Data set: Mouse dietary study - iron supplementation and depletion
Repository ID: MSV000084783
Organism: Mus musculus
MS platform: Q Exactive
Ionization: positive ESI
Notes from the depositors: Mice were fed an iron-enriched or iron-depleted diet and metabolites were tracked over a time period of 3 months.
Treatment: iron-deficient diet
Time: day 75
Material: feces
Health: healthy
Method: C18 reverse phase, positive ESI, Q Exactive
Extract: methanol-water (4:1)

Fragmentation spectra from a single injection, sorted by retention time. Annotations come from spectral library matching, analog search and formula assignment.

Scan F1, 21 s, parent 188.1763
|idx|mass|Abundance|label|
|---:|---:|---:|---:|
|1|188.1760|1000|C9H22N3O+ precursor|
|2|171.1494|844|C9H19N2O+|
|3|100.0763|394|C5H10NO+|
|4|114.0918|376|C6H12NO+|
|5|84.0814|333|C5H10N+|
|6|129.1025|160|C6H13N2O+|
|7|170.0637|130||
|8|130.0866|129||
|9|171.0767|125||
|10|86.0971|121|C5H12N+|
|11|112.1125|109|C7H14N+|
|12|84.0450|96|C4H6NO+|
|13|131.1183|83|C6H15N2O+|
|14|170.0929|82||
|15|175.1191|80||
|16|127.0869|76||
|17|147.1130|75||
|18|117.1027|66|C5H13N2O+|
|19|128.0710|65||
|20|162.0250|53||
|21|144.0145|42||
|22|123.0556|33||
|23|126.0916|32||
|24|143.1176|31||
|25|116.0709|29||
|26|142.0872|26||
Annotation: Ion C9H22N3O+, likely [M+H]+ of C9H21N3O; structure open. (p = 0.92).
Structure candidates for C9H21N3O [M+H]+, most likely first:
N1-Acetylspermidine, CC(=O)NCCCNCCCCN 0.11
other 0.89

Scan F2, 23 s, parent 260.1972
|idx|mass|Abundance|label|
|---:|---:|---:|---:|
|1|147.1130|1000|C6H15N2O2+|
|2|129.1026|821|C6H13N2O+|
|3|86.0971|800|C5H12N+|
|4|130.0865|717|C6H12NO2+|
|5|84.0814|713|C5H10N+|
|6|260.1969|647|C12H26N3O3+ precursor|
|7|147.0766|244|C5H11N2O3+|
|8|130.0502|137|C5H8NO3+|
|9|144.1021|123|C7H14NO2+|
|10|232.0609|100||
|11|242.1864|98|C12H24N3O2+|
|12|100.0762|75|C5H10NO+|
|13|243.1708|58|C12H23N2O3+|
|14|143.1180|57|C7H15N2O+|
|15|84.0450|54|C4H6NO+|
|16|101.1079|49|C5H13N2+|
|17|171.1493|46|C9H19N2O+|
|18|189.0546|33||
|19|242.1022|32||
|20|171.1129|31||
|21|225.1594|31||
Annotation: Ion C12H26N3O3+, likely [M+H]+ of C12H25N3O3; structure open. Likely class: Carboxylic acids and derivatives. (p = 0.97).
Structure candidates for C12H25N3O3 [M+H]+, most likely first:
leucyllysine, CC(C)CC(N)C(=O)NC(CCCCN)C(=O)O 0.13
isoleucyl-lysine, CCC(C)C(N)C(=O)NC(CCCCN)C(=O)O 0.04
other 0.83

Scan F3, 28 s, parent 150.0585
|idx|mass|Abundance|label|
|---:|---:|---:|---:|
|1|104.0534|1000|C4H10NS+|
|2|133.0321|759|C5H9O2S+|
|3|102.0555|278|C4H8NO2+|
|4|150.0583|125|C5H12NO2S+ precursor|
|5|87.0270|103|C4H7S+|
|6|122.0197|39||
Annotation: The ion is C5H12NO2S+. Likely class: Carboxylic acids and derivatives. (p = 1.00)

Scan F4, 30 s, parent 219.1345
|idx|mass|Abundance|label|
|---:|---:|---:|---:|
|1|86.0971|1000|C5H12N+|
|2|202.1078|830|C9H16NO4+|
|3|219.1341|700|C9H19N2O4+ precursor|
|4|120.0659|549|C4H10NO3+|
|5|118.0867|469|C5H12NO2+|
|6|100.0763|438|C5H10NO+|
|7|173.1290|397|C8H17N2O2+|
|8|201.1238|297|C9H17N2O3+|
|9|84.0815|254|C5H10N+|
|10|102.0555|247|C4H8NO2+|
|11|184.0969|185|C9H14NO3+|
|12|84.0451|149|C4H6NO+|
|13|156.1025|141|C8H14NO2+|
|14|130.0501|103|C5H8NO3+|
|15|101.0712|88|C4H9N2O+|
|16|129.1026|83|C6H13N2O+|
|17|136.0759|78|C8H10NO+|
|18|148.0610|71|C5H10NO4+|
|19|110.0717|69||
|20|205.0126|66||
|21|90.0556|62|C3H8NO2+|
|22|158.0814|60|C7H12NO3+|
|23|112.0761|60|C6H10NO+|
|24|156.0662|59|C7H10NO3+|
|25|128.1071|59|C7H14NO+|
|26|99.0445|58|C5H7O2+|
|27|81.0345|57|C5H5O+|
|28|114.0921|57|C6H12NO+|
Annotation: Ion C9H19N2O4+, likely [M+H]+ of C9H18N2O4; structure open. Likely class: Carboxylic acids and derivatives. (p = 0.96)

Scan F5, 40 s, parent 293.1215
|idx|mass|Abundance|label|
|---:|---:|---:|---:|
|1|293.1219|1000|C11H18N4NaO4+ precursor|
|2|247.1169|151|C10H16N4NaO2+|
|3|275.1115|150|C11H16N4NaO3+|
|4|135.0530|142|C5H8N2NaO+|
|5|169.0587|77|C5H10N2NaO3+|
|6|84.0815|48|C5H10N+|
|7|159.0280|45|C5H4N4NaO+|
|8|152.0801|45|C5H11N3NaO+|
|9|110.0716|27|C5H8N3+|
|10|140.0681|25|C5H11NNaO2+|
|11|90.9772|23||
|12|263.0522|21||
|13|232.1059|19|C10H15N3NaO2+|
|14|147.0535|18|C6H8N2NaO+|
|15|137.0694|17|C5H10N2NaO+|
|16|276.0941|16||
|17|115.0364|15|C3H8NaO3+|
|18|128.0717|13|C6H10NO2+|
|19|150.0584|13||
|20|160.0315|12||
|21|151.0481|12|C5H8N2NaO2+|
|22|118.9861|12|C3N2NaO2+|
|23|135.0927|11|C8H11N2+|
Annotation: Ion C11H18N4NaO4+, likely [M+Na]+ of C11H18N4O4; structure open. Likely class: Carboxylic acids and derivatives. (p = 0.94)

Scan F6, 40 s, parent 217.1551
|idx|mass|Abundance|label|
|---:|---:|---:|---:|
|1|217.1547|1000|C10H21N2O3+ precursor|
|2|118.0866|828|C5H12NO2+|
|3|171.1494|422|C9H19N2O+|
|4|84.0814|406|C5H10N+|
|5|129.1024|397|C6H13N2O+|
|6|147.1129|275|C6H15N2O2+|
|7|130.0863|222|C6H12NO2+|
|8|116.0711|174|C5H10NO2+|
|9|86.0972|168|C5H12N+|
|10|176.0655|162||
|11|159.1126|121|C7H15N2O2+|
|12|100.0759|65|C5H10NO+|
|13|199.1434|55||
|14|84.0447|49|C4H6NO+|
|15|110.0716|49||
|16|175.1185|42||
|17|90.9770|41||
|18|85.0290|39|C4H5O2+|
|19|171.1141|37|C8H15N2O2+|
|20|127.9268|35||
|21|199.1080|35||
|22|199.0599|33||
|23|87.0558|33||
|24|93.9171|32||
|25|75.9019|28||
Annotation: Ion C10H21N2O3+, likely [M+H]+ of C10H20N2O3; structure open. Likely class: Carboxylic acids and derivatives. (p = 0.95)

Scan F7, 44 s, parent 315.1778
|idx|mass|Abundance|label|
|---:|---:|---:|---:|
|1|272.1718|1000|C11H22N5O3+|
|2|315.1780|983|C12H23N6O4+ precursor|
|3|298.1509|424|C12H20N5O4+|
|4|175.1193|312|C6H15N4O2+|
|5|116.0709|280|C5H10NO2+|
|6|218.1247|270|C7H16N5O3+|
|7|200.1142|250|C7H14N5O2+|
|8|239.1030|205||
|9|115.0871|178|C5H11N2O+|
|10|255.1453|168|C11H19N4O3+|
|11|183.0882|117|C7H11N4O2+|
|12|89.0425|116||
|13|112.0875|115|C5H10N3+|
|14|213.1238|108|C10H17N2O3+|
|15|140.0819|93|C6H10N3O+|
|16|84.0814|78|C5H10N+|
|17|141.0659|76|C6H9N2O2+|
|18|238.1178|69||
|19|158.0926|69|C6H12N3O2+|
|20|157.1086|68|C6H13N4O+|
|21|254.1613|65|C11H20N5O2+|
|22|279.1896|58||
|23|195.1127|53|C10H15N2O2+|
|24|201.0986|51|C7H13N4O3+|
|25|100.0763|36||
|26|272.2016|35||
|27|126.0914|32||
|28|185.1282|31||
Annotation: Ion C12H23N6O4+, likely [M+H]+ of C12H22N6O4; structure open. Likely class: Polypeptides. (p = 0.99)

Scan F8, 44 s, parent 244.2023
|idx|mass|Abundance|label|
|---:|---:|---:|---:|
|1|244.2021|1000|C12H26N3O2+ precursor|
|2|100.0762|682|C5H10NO+|
|3|114.0917|592|C6H12NO+|
|4|86.0970|116|C5H12N+|
|5|84.0815|74|C5H10N+|
|6|128.1071|71|C7H14NO+|
|7|227.1751|66|C12H23N2O2+|
|8|147.1133|59|C6H15N2O2+|
|9|129.1026|47|C6H13N2O+|
|10|196.0599|34||
|11|84.0453|28|C4H6NO+|
|12|86.0607|27|C4H8NO+|
|13|176.0663|27||
|14|130.0862|27||
|15|175.1196|27||
|16|226.1917|27||
|17|116.0712|24||
|18|214.0171|22||
Annotation: The ion is C12H26N3O2+. Likely class: Carboxylic acids and derivatives. (p = 1.00)

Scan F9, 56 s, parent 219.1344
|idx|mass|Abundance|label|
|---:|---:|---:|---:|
|1|132.1022|1000|C6H14NO2+|
|2|173.1287|890|C8H17N2O2+|
|3|86.0971|793|C5H12N+|
|4|219.1344|243|C9H19N2O4+ precursor|
|5|87.0560|93|C3H7N2O+|
|6|201.1239|92|C9H17N2O3+|
|7|128.1073|74||
|8|105.0665|34||
Annotation: Neutral formula C9H18N2O4 ([M+H]+); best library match Serylleucine, SMILES O=C(O)C(CC(C)C)NC(=O)C(N)CO. Isomers are not excluded. Class: Organic acids and derivatives > Carboxylic acids and derivatives.

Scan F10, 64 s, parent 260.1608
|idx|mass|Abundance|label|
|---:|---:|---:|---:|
|1|242.1500|1000|C11H20N3O3+|
|2|197.1287|691|C10H17N2O2+|
|3|86.0971|624|C5H12N+|
|4|243.1341|356|C11H19N2O4+|
|5|84.0451|320|C4H6NO+|
|6|83.0611|305|C4H7N2+|
|7|132.1022|251|C6H14NO2+|
|8|196.1447|216|C10H18N3O+|
|9|129.0661|201|C5H9N2O2+|
|10|143.1181|154|C7H15N2O+|
|11|157.1335|84|C8H17N2O+|
|12|147.1129|72|C6H15N2O2+|
|13|101.0716|60|C4H9N2O+|
|14|129.1028|56|C6H13N2O+|
|15|84.0815|50|C5H10N+|
|16|225.1239|47|C11H17N2O3+|
|17|171.1133|41|C8H15N2O2+|
|18|169.1337|38||
Annotation: Ion C11H22N3O4+, likely [M+H]+ of C11H21N3O4; structure open. Likely class: Carboxylic acids and derivatives. (p = 0.99).
Structure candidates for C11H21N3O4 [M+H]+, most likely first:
Gln-Ile, CCC(C)C(NC(=O)C(N)CCC(N)=O)C(=O)O 0.10
Gln-Leu, CC(C)CC(NC(=O)C(N)CCC(N)=O)C(=O)O 0.06
other 0.84

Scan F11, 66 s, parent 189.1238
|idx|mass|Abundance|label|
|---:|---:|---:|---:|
|1|86.0971|1000|C5H12N+|
|2|143.1181|706|C7H15N2O+|
|3|132.1022|548|C6H14NO2+|
|4|75.0560|138|C2H7N2O+|
|5|189.1233|50|C8H17N2O3+ precursor|
Annotation: Ion C8H17N2O3+, likely [M+H]+ of C8H16N2O3; structure open. Likely class: Carboxylic acids and derivatives. (p = 0.98).
Structure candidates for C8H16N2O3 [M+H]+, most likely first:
Gly-Ile, CCC(C)C(NC(=O)CN)C(=O)O 0.16
Gly-Leu, CC(C)CC(NC(=O)CN)C(=O)O 0.12
other 0.72

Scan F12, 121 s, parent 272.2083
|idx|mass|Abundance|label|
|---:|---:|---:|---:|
|1|272.2082|1000|C12H26N5O2+ precursor|
|2|114.1029|706|C5H12N3+|
|3|114.0917|229|C6H12NO+|
|4|142.0866|76|C7H12NO2+|
|5|97.0764|43|C5H9N2+|
|6|89.1080|41|C4H13N2+|
|7|192.9118|31||
|8|86.0971|27||
|9|84.9601|25||
|10|248.9009|25||
|11|230.1857|22||
Annotation: Ion C12H26N5O2+, likely [M+H]+ of C12H25N5O2; structure open. Likely class: Carboxylic acids and derivatives. (p = 0.93).
Structure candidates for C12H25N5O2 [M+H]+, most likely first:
CC(=O)NC(C(=O)NCCCCNC(=N)N)C(C)C (in silico) 0.20
CCC(C)C(NC=O)C(=O)NCCCCNC(=N)N (in silico) 0.03
other 0.77

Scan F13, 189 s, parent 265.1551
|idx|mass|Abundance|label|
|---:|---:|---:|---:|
|1|248.1284|1000|C14H18NO3+|
|2|120.0811|729|C8H10N+|
|3|166.0865|659|C9H12NO2+|
|4|100.0762|385|C5H10NO+|
|5|202.1228|361|C13H16NO+|
|6|265.1550|359|C14H21N2O3+ precursor|
|7|131.0492|159|C9H7O+|
|8|86.0971|133|C5H12N+|
|9|103.0549|59|C8H7+|
|10|149.0601|57|C9H9O2+|
|11|107.0496|39||
|12|248.1020|38||
|13|118.0864|34||
|14|84.0815|31||
|15|122.0715|31||
Annotation: The ion is C14H21N2O3+. Likely class: Carboxylic acids and derivatives. (p = 1.00)

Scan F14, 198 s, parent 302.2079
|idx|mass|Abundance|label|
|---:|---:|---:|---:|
|1|143.1181|1000|C7H15N2O+|
|2|86.0971|628|C5H12N+|
|3|171.1130|369|C8H15N2O2+|
|4|157.1337|333|C8H17N2O+|
|5|243.1133|215||
|6|185.1285|177|C9H17N2O2+|
|7|132.1025|78|C6H14NO2+|
|8|133.0323|73||
|9|189.1232|64|C8H17N2O3+|
|10|118.0867|53|C5H12NO2+|
|11|84.0813|46|C5H10N+|
|12|231.1705|34||
Annotation: Ion C14H28N3O4+, likely [M+H]+ of C14H27N3O4; structure open. (p = 0.98).
Structure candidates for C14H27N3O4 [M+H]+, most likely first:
Ala-Val-Leu, CC(C)CC(NC(=O)C(NC(=O)C(C)N)C(C)C)C(=O)O 0.09
Ala-Val-Ile, CCC(C)C(NC(=O)C(NC(=O)C(C)N)C(C)C)C(=O)O 0.06
other 0.85

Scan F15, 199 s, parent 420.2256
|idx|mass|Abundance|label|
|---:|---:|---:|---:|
|1|420.2247|1000|C20H30N5O5+ precursor|
|2|116.0710|458|C5H10NO2+|
|3|142.0977|395|C6H12N3O+|
|4|100.0763|268|C5H10NO+|
|5|260.1392|146|C14H18N3O2+|
|6|217.1337|143|C13H17N2O+|
|7|323.1704|114||
|8|218.1185|110|C13H16NO2+|
|9|136.0756|87|C8H10NO+|
|10|288.1347|72|C15H18N3O3+|
|11|305.1616|71|C15H21N4O3+|
|12|86.0970|61|C5H12N+|
|13|361.1771|45|C19H25N2O5+|
|14|160.1088|42|C6H14N3O2+|
|15|99.0922|39|C5H11N2+|
|16|264.1246|39|C14H18NO4+|
|17|84.0814|30|C5H10N+|
|18|141.1138|29|C6H13N4+|
|19|114.0554|26|C5H8NO2+|
|20|263.1387|26||
|21|279.1336|25||
|22|277.1654|24|C14H21N4O2+|
|23|147.0444|23|C9H7O2+|
|24|245.1286|17||
|25|309.8937|17||
|26|257.7127|15||
|27|136.0848|14||
Annotation: Ion C20H30N5O5+, likely [M+H]+ of C20H29N5O5; structure open. Likely class: Carboxylic acids and derivatives. (p = 0.93).
Structure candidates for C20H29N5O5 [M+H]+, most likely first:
NC(N)=NCCCCC(=O)NC(Cc1ccc(O)cc1)C(=O)N1CCCC1C(=O)O (in silico) 0.23
other 0.77

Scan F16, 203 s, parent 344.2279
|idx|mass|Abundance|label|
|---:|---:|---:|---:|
|1|89.0603|1000|C4H9O2+|
|2|133.0861|738|C6H13O3+|
|3|86.0971|411||
|4|327.2019|388|C14H31O8+|
|5|116.0709|370||
|6|177.1124|199|C8H17O4+|
|7|229.1549|152||
|8|221.1385|37||
|9|283.1759|37||
|10|84.0815|37||
Annotation: The ion is C14H34NO8+. Likely class: Organooxygen compounds. (p = 1.00)

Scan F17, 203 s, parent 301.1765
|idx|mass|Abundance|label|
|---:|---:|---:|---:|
|1|156.1022|1000|C8H14NO2+|
|2|184.0971|584|C9H14NO3+|
|3|86.0970|111|C5H12N+|
|4|215.1393|58|C10H19N2O3+|
|5|301.1769|39|C14H25N2O5+ precursor|
Annotation: Ion C14H25N2O5+, likely [M+H]+ of C14H24N2O5; structure open. This ion alone may not settle the call. (p = 0.71)

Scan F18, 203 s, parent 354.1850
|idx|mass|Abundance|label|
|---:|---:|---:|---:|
|1|354.1848|1000|C17H28N3O3S+ precursor|
|2|84.0815|347|C5H10N+|
|3|130.0865|234|C6H12NO2+|
|4|126.0917|146|C7H12NO+|
|5|135.0921|96|C8H11N2+|
|6|280.1658|67|C14H22N3O3+|
|7|86.0972|60|C5H12N+|
|8|183.0955|51|C9H15N2S+|
|9|172.0967|51|C8H14NO3+|
|10|116.0710|49|C5H10NO2+|
|11|85.0655|36|C5H9O+|
|12|120.0814|35|C8H10N+|
|13|129.1022|27|C6H13N2O+|
|14|213.1242|25|C10H17N2O3+|
|15|154.0862|24|C8H12NO2+|
|16|102.0917|21|C5H12NO+|
|17|309.9106|19||
|18|109.0761|18|C6H9N2+|
|19|84.0450|14||
|20|168.1012|13||
|21|104.0532|12||
|22|202.9306|12||
|23|280.9268|12||
Annotation: The ion is C17H28N3O3S+. Likely class: Carboxylic acids and derivatives. (p = 0.94)

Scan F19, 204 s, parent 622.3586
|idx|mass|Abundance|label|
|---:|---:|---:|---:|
|1|622.3569|1000|C29H48N7O8+ precursor|
|2|120.0811|609|C8H10N+|
|3|198.0876|276|C8H12N3O3+|
|4|335.1721|260||
|5|129.1025|227|C6H13N2O+|
|6|147.1130|210|C6H15N2O2+|
|7|260.1970|193|C12H26N3O3+|
|8|86.0971|191|C5H12N+|
|9|177.1024|162|C10H13N2O+|
|10|130.0865|157|C6H12NO2+|
|11|84.0814|121|C5H10N+|
|12|216.0974|98|C6H12N6O3+•|
|13|292.1293|98|C14H18N3O4+|
|14|363.1666|98|C17H23N4O5+|
|15|141.0660|91|C6H9N2O2+|
|16|159.0763|81|C6H11N2O3+|
|17|448.2565|62|C22H34N5O5+|
|18|153.0663|52|C7H9N2O2+|
|19|317.1628|40|C16H21N4O3+|
|20|476.2517|39|C23H34N5O6+|
|21|131.0823|39|C5H11N2O2+|
|22|274.1208|38||
|23|264.1347|36|C13H18N3O3+|
|24|205.0976|34|C11H13N2O2+|
|25|242.1868|33|C12H24N3O2+|
|26|309.9114|33||
|27|233.1657|32|C14H21N2O+|
|28|113.0710|30|C5H9N2O+|
Annotation: Ion C29H48N7O8+, likely [M+H]+ of C29H47N7O8; structure open. Likely class: Polypeptides. (p = 0.96).
Structure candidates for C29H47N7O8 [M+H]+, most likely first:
CC(C)CC(NC(=O)C(Cc1ccccc1)NC(=O)CNC(=O)C(CO)NC(=O)C(C)N)C(=O)NC(CCCCN)C(=O)O (in silico) 0.11
other 0.89

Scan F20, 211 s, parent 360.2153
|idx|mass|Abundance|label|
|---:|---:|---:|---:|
|1|229.1184|1000|C10H17N2O4+|
|2|86.0971|926|C5H12N+|
|3|201.1235|817|C9H17N2O3+|
|4|243.1345|527|C11H19N2O4+|
|5|215.1395|385|C10H19N2O3+|
|6|197.1287|310|C10H17N2O2+|
|7|102.0556|276|C4H8NO2+|
|8|231.1705|227|C11H23N2O3+|
|9|132.1022|196|C6H14NO2+|
|10|183.1131|160|C9H15N2O2+|
|11|84.0451|155|C4H6NO+|
|12|247.1104|105||
|13|116.0709|104|C5H10NO2+|
|14|120.0811|101|C8H10N+|
|15|309.9263|69||
|16|110.0717|68|C5H8N3+|
|17|84.0813|63|C5H10N+|
|18|309.8955|61||
|19|217.1374|60||
|20|185.1650|57|C10H21N2O+|
|21|118.0870|55|C5H12NO2+|
|22|87.0448|43|C4H7O2+|
|23|169.1336|42|C9H17N2O+|
|24|174.9025|42||
|25|130.0499|42|C5H8NO3+|
|26|129.1026|41|C6H13N2O+|
|27|320.0967|38||
|28|147.1136|35||
Annotation: Ion C16H30N3O6+, likely [M+H]+ of C16H29N3O6; structure open. (p = 0.98)

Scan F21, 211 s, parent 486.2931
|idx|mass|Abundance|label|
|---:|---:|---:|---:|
|1|215.1393|1000|C10H19N2O3+|
|2|302.1715|218|C13H24N3O5+|
|3|86.0971|198|C5H12N+|
|4|157.0974|168|C7H13N2O2+|
|5|185.0926|166|C8H13N2O3+|
|6|185.1286|121|C9H17N2O2+|
|7|284.1607|102|C13H22N3O4+|
|8|157.1341|77|C8H17N2O+|
|9|272.1608|34||
|10|468.2837|33||
|11|169.1335|31||
Annotation: Ion C22H40N5O7+, likely [M+H]+ of C22H39N5O7; structure open. Likely class: Polypeptides. (p = 0.96).
Structure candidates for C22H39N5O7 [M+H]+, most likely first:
CC(C)CC(NC(=O)C(C)N)C(=O)NC(CO)C(=O)N1CCCC1C(=O)NC(C(=O)O)C(C)C (in silico) 0.06
CC(C)CC(N)C(=O)NC(C)C(=O)NC(CO)C(=O)N1CCCC1C(=O)NC(C(=O)O)C(C)C (in silico) 0.06
other 0.88

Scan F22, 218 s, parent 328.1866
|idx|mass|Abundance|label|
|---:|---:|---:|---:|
|1|311.1605|1000|C15H23N2O5+|
|2|213.1600|521|C11H21N2O2+|
|3|86.0971|464|C5H12N+|
|4|116.0710|439|C5H10NO2+|
|5|154.1228|368|C9H16NO+|
|6|182.1178|310|C10H16NO2+|
|7|229.1550|263|C11H21N2O3+|
|8|124.0760|228|C7H10NO+|
|9|198.0764|195|C9H12NO4+|
|10|152.0709|190|C8H10NO2+|
|11|170.0815|160|C8H12NO3+|
|12|196.1336|121|C11H18NO2+|
|13|197.0922|99|C9H13N2O3+|
|14|180.0656|77|C9H10NO3+|
|15|265.1551|73|C14H21N2O3+|
|16|100.0763|64|C5H10NO+|
|17|167.1541|51|C10H19N2+|
|18|311.1926|47||
|19|100.0402|40||
|20|168.1390|31||
Annotation: Formula only (level 4): C15H25N3O5, [M+H]+.
